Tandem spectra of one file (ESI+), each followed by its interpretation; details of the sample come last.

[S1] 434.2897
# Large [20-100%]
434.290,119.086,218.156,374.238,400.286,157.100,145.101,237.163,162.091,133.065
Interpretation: Composition C25H40NO5+; not identified further. Confidence 0.90. Observed at 224 s.

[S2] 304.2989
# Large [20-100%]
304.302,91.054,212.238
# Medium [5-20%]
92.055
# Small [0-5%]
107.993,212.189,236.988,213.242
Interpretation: [M]+ of C21H38N: Benzododecinium, CCCCCCCCCCCC[N+](C)(C)Cc1ccccc1, or an isomer much like it. Likely class: Benzene and substituted derivatives. Confidence 0.96. Observed at 464 s.
Structure candidates for C21H38N [M]+, most likely first: 0.48 Benzododecinium, CCCCCCCCCCCC[N+](C)(C)Cc1ccccc1; 0.52 other

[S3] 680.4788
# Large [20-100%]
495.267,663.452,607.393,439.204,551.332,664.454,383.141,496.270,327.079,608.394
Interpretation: Composition C42H67NO4P+; not identified further. Likely class: Organic phosphoric acids and derivatives. Confidence 0.94. Observed at 414 s.

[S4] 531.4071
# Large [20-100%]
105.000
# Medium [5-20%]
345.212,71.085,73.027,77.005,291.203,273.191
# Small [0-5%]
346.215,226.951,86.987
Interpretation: C30H59O5S+; most likely C30H58O5S as [M+H]+. No structure assigned. Likely class: Carboxylic acids and derivatives. Confidence 0.95. Observed at 349 s.
Structure candidates for C30H58O5S [M+H]+, most likely first: 0.44 Didodecyl 3,3'-sulphinylbispropionate, CCCCCCCCCCCCOC(=O)CC[S+]([O-])CCC(=O)OCCCCCCCCCCCC; 0.04 CCCCCCCCCCCCOC(=O)CCSCCC(=O)OCCCCCCC(O)CCCCC; 0.03 CCCCCCCCCCCCOC(=O)CCSCC(O)C(=O)OCCCCCCCCCCCC; 0.03 CCCCCCCCCCCCOC(=O)CCSCCC(=O)OCCCCCCCCCCCCO (in silico); 0.46 other

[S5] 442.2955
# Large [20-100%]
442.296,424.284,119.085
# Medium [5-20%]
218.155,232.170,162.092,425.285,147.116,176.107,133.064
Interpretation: Composition C27H40NO4+; not identified further. Confidence 1.00. Observed at 240 s.

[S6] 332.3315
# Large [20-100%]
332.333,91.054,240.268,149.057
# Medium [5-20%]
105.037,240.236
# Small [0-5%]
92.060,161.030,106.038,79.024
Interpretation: Composition C23H42N+; not identified further. Likely class: Benzene and substituted derivatives. Confidence 1.00. Observed at 238 s.

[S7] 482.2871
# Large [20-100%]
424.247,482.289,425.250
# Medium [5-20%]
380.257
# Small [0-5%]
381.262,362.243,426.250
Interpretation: C27H41NNaO5+; most likely C27H41NO5 as [M+Na]+. No structure assigned. Confidence 0.96. Observed at 262 s.

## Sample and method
MS platform: Maxis II HD Bruker q-TOF
Run type: standard
Title: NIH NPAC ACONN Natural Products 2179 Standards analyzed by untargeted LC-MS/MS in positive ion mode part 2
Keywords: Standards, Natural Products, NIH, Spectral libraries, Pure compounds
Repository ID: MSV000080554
